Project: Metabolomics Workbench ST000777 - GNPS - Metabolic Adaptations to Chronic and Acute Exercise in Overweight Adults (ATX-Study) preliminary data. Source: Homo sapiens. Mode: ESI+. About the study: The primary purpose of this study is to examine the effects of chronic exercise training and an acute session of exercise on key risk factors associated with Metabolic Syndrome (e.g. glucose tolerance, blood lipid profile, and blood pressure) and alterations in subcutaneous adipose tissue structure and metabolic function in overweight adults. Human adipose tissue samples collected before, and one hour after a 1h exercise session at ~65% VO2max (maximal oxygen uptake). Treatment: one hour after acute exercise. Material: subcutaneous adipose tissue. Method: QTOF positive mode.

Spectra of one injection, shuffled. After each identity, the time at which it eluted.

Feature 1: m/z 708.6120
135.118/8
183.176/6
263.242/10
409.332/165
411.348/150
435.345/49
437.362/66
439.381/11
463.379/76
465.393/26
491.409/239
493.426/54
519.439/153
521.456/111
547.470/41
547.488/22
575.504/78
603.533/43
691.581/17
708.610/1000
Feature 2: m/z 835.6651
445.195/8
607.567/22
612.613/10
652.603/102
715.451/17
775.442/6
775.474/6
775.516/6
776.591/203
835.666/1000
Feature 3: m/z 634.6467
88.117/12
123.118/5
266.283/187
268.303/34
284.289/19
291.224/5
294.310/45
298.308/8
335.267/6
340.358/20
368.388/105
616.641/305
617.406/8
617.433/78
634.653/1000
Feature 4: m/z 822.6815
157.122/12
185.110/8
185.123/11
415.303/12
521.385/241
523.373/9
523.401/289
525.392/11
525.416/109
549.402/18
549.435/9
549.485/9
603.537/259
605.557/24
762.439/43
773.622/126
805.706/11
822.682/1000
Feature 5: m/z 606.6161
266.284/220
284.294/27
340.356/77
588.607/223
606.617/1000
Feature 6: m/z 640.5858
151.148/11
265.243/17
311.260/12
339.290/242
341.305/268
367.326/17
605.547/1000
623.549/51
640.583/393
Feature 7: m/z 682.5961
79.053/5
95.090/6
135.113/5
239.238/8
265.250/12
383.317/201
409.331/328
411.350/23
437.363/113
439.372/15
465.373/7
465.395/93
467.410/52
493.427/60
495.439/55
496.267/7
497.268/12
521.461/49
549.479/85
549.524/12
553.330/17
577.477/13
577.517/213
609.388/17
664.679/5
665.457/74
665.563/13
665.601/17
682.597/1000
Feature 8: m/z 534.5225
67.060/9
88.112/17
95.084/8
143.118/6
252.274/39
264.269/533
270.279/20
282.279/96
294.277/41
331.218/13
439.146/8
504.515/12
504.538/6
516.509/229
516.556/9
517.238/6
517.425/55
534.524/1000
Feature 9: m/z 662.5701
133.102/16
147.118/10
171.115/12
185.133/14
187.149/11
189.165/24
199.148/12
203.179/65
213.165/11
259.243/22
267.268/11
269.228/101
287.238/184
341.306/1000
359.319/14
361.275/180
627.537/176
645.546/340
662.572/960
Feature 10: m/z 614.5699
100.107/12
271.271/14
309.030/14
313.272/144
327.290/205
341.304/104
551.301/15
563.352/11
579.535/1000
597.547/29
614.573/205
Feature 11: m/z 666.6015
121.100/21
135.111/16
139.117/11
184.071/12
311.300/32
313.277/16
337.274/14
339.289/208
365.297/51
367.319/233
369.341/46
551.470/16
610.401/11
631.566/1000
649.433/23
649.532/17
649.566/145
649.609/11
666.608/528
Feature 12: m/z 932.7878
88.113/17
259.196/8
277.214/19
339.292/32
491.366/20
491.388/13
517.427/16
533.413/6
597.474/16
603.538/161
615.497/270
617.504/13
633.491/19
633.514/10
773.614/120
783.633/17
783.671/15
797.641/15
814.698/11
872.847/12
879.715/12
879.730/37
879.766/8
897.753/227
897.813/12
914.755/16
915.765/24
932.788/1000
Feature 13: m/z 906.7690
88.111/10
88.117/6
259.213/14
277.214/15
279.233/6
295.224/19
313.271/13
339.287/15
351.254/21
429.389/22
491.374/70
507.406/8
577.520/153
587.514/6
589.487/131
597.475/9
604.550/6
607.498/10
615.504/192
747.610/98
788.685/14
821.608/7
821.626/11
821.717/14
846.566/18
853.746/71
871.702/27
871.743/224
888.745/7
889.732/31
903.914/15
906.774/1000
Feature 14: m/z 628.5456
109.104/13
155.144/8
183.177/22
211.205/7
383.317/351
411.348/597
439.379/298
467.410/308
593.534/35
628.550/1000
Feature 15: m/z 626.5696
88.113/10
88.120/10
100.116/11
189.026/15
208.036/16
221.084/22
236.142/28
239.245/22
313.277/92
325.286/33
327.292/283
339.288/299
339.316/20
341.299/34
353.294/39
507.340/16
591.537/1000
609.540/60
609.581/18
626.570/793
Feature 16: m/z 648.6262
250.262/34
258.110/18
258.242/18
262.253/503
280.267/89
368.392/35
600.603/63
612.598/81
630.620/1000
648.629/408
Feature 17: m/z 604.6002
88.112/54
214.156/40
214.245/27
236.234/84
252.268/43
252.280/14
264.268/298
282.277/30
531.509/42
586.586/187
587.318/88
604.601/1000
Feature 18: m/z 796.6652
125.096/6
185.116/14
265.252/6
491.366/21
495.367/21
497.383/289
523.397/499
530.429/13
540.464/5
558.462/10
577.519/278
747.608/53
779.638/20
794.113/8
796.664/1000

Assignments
1 (708.6120): triacylglycerol; TG 40:2; C43H78O6; [M+NH4]+. Only the total of carbons and double bonds is known. Eluted at 8.9 min.
Peaks:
- 708.610 = C43H82NO6+ precursor
- 603.533 = C39H71O4+
- 575.504 = C37H67O4+
- 547.470 = C35H63O4+
- 521.456 = C33H61O4+
- 519.439 = C33H59O4+
- 493.426 = C31H57O4+
- 491.409 = C31H55O4+
- 465.393 = C29H53O4+
- 463.379 = C29H51O4+
- 439.381 = C27H51O4+
- 437.362 = C27H49O4+
- 435.345 = C27H47O4+
- 411.348 = C25H47O4+
- 409.332 = C25H45O4+
2 (835.6651): [M+Na]+ of SM 42:2;O2, C47H93N2O6P. Estimated probability 0.92. Eluted at 7.8 min.
Peaks:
- 835.666 = C47H93N2NaO6P+ precursor
- 776.591 = C44H84NNaO6P+ (C3H9N lost)
- 612.613 = C42H78NO+
3 (634.6467): The ion is C42H84NO2+. Estimated probability 1.00. Eluted at 8.9 min.
Ranked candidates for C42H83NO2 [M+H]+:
- N-[(E,2S,3R)-3-hydroxyoctadec-4-en-2-yl]tetracosanamide, CCCCCCCCCCCCCC=CC(O)C(C)NC(=O)CCCCCCCCCCCCCCCCCCCCCCC 30%
- none of these 70%
Peaks:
- 634.653 = C42H84NO2+ precursor
- 616.641 = C42H82NO+ (H2O lost)
- 368.388 = C24H50NO+
- 340.358 = C22H46NO+
- 266.283 = C18H36N+
4 (822.6815): C49H92NO8+; most likely C49H88O8 as [M+NH4]+. No structure assigned. Likely class: Glycerolipids. Eluted at 8.7 min.
Peaks:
- 822.682 = C49H92NO8+ precursor
- 603.537 = C39H71O4+
- 525.416 = C31H57O6+
- 523.401 = C31H55O6+
- 521.385 = C31H53O6+
- 415.303 = C30H39O+
- 157.122 = C9H17O2+
5 (606.6161): The ion is C40H80NO2+. Likely class: Sphingolipids. Estimated probability 1.00. Eluted at 8.6 min.
Ranked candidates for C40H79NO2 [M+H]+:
- N-[(E,2S,3R)-3-hydroxyoctadec-4-en-2-yl]docosanamide, CCCCCCCCCCCCCC=CC(O)C(C)NC(=O)CCCCCCCCCCCCCCCCCCCCC 43%
- CCCCCCCCCCCCCC=CC(O)CCNC(=O)CCCCCCCCCCCCCCCCCCCCC (in silico) 3%
- CCCCCCCCCCCCCC=CCC(CO)NC(=O)CCCCCCCCCCCCCCCCCCCCC (in silico) 3%
- none of these 51%
Peaks:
- 606.617 = C40H80NO2+ precursor
- 588.607 = C40H78NO+ (H2O lost)
- 340.356 = C22H46NO+
- 284.294 = C18H38NO+
- 266.284 = C18H36N+
6 (640.5858): Head-group and chain ions give diacylglycerol: DG 18:0_18:1, C39H74O5, [M+NH4]+. Eluted at 8.5 min.
Peaks:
- 640.583 = C39H78NO5+ precursor
- 341.305 = C21H41O3+
- 339.290 = C21H39O3+
7 (682.5961): The ion is C41H80NO6+. Likely class: Glycerolipids. Estimated probability 0.99. Eluted at 8.8 min.
Peaks:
- 682.597 = C41H80NO6+ precursor
- 577.517 = C37H69O4+
- 549.479 = C34H63NO4+•
- 495.439 = C31H59O4+
- 493.427 = C31H57O4+
- 467.410 = C29H55O4+
- 465.395 = C29H53O4+
- 437.363 = C27H49O4+
- 411.350 = C25H47O4+
- 409.331 = C25H45O4+
- 383.317 = C23H43O4+
8 (534.5225): Fragments are those of a ceramide. Mass fits Cer 18:1;O2/17:0, C35H69NO3, as [M+H-H2O]+. Eluted at 8.5 min.
Peaks:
- 534.524 = C35H68NO2+ precursor
- 282.279 = C18H36NO+
- 264.269 = C18H34N+
9 (662.5701): Level 3: DG 18:0_20:4 | C41H72O5 | [M+NH4]+. Eluted at 8.0 min.
Peaks:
- 662.572 = C41H76NO5+ precursor
- 645.546 = C41H73O5+ (NH3 lost)
- 627.537 = C41H71O4+ (H2O + NH3 lost)
- 361.275 = C23H37O3+
- 341.306 = C21H41O3+
- 287.238 = C20H31O+
- 269.228 = C20H29+
- 203.179 = C15H23+
10 (614.5699): DG 34:0, C37H72O5, [M+NH4]+; diacylglycerol by its class-specific fragments. Only the total of carbons and double bonds is known. Eluted at 8.4 min.
Peaks:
- 614.573 = C37H76NO5+ precursor
- 579.535 = C37H71O4+ (H2O + NH3 lost)
- 341.304 = C21H41O3+
- 327.290 = C20H39O3+
- 313.272 = C19H37O3+
11 (666.6015): DG 18:1_20:1, C41H76O5, [M+NH4]+; diacylglycerol by its class-specific fragments. Double-bond positions are not determined. Eluted at 8.5 min.
Peaks:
- 666.608 = C41H80NO5+ precursor
- 631.566 = C41H75O4+ (H2O + NH3 lost)
- 367.319 = C23H43O3+
- 339.289 = C21H39O3+
12 (932.7878): The ion is C57H106NO8+. Likely class: Glycerolipids. Estimated probability 1.00. Eluted at 8.8 min.
Peaks:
- 932.788 = C57H106NO8+ precursor
- 915.765 = C57H103O8+ (NH3 lost)
- 897.753 = C57H101O7+ (H2O + NH3 lost)
- 814.698 = C51H92NO6+
- 783.671 = C47H91O8+
- 773.614 = C47H83NO7+•
- 615.497 = C39H67O5+
- 603.538 = C39H71O4+
- 597.474 = C35H65O7+
- 517.427 = C33H57O4+
- 491.388 = C34H51O2+
- 491.366 = C37H47+
- 339.292 = C21H39O3+
13 (906.7690): The ion is C55H104NO8+. Likely class: Glycerolipids. Eluted at 8.7 min.
Peaks:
- 906.774 = C55H104NO8+ precursor
- 871.743 = C55H99O7+ (H2O + NH3 lost)
- 853.746 = C52H101O8+ (C3H3N lost)
- 747.610 = C46H83O7+
- 607.498 = C37H67O6+
- 597.475 = C35H65O7+
- 589.487 = C37H65O5+
- 577.520 = C37H69O4+
- 491.374 = C30H51O5+
- 351.254 = C21H35O4+
14 (628.5456): Ion formula probably C37H74NO6+. Eluted at 8.2 min.
Peaks:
- 628.550 = C37H74NO6+ precursor
- 467.410 = C29H55O4+
- 439.379 = C27H51O4+
- 411.348 = C25H47O4+
- 383.317 = C23H43O4+
15 (626.5696): The ion is C38H76NO5+. Likely class: Glycerolipids. Estimated probability 1.00. Eluted at 8.2 min.
Peaks:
- 626.570 = C38H76NO5+ precursor
- 591.537 = C38H71O4+ (H2O + NH3 lost)
- 339.288 = C21H39O3+
16 (648.6262): C42H82NO3+; most likely C42H81NO3 as [M+H]+. No structure assigned. Likely class: Sphingolipids. Estimated probability 0.99. Eluted at 8.6 min.
Peaks:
- 648.629 = C42H82NO3+ precursor
- 630.620 = C42H80NO2+ (H2O lost)
- 262.253 = C18H32N+
17 (604.6002): ceramide; Cer 18:1;O2/22:0; C40H79NO3; [M+H-H2O]+. Eluted at 8.5 min.
Peaks:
- 604.601 = C40H78NO2+ precursor
- 264.268 = C18H34N+
- 252.268 = C17H34N+
- 88.112 = C5H14N+
18 (796.6652): C47H90NO8+; most likely C47H86O8 as [M+NH4]+. No structure assigned. Likely class: Glycerolipids. Estimated probability 0.97. Eluted at 8.6 min.
Ranked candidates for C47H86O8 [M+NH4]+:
- CCCCCCCCC=CCCCCCCCC(=O)OCC(COC(=O)CCCCCCCCCCCCCCC)OC(=O)CCCCCCCC(=O)OC (in silico) 10%
- CCCCCCCCC=CCCCCCCCC(=O)OC(COC(=O)CCCCCCCCCCCCCCC)COC(=O)CCCCCCCC(=O)OC (in silico) 8%
- none of these 82%
Peaks:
- 796.664 = C47H90NO8+ precursor
- 577.519 = C37H69O4+
- 523.397 = C31H55O6+
- 497.383 = C29H53O6+
- 495.367 = C29H51O6+
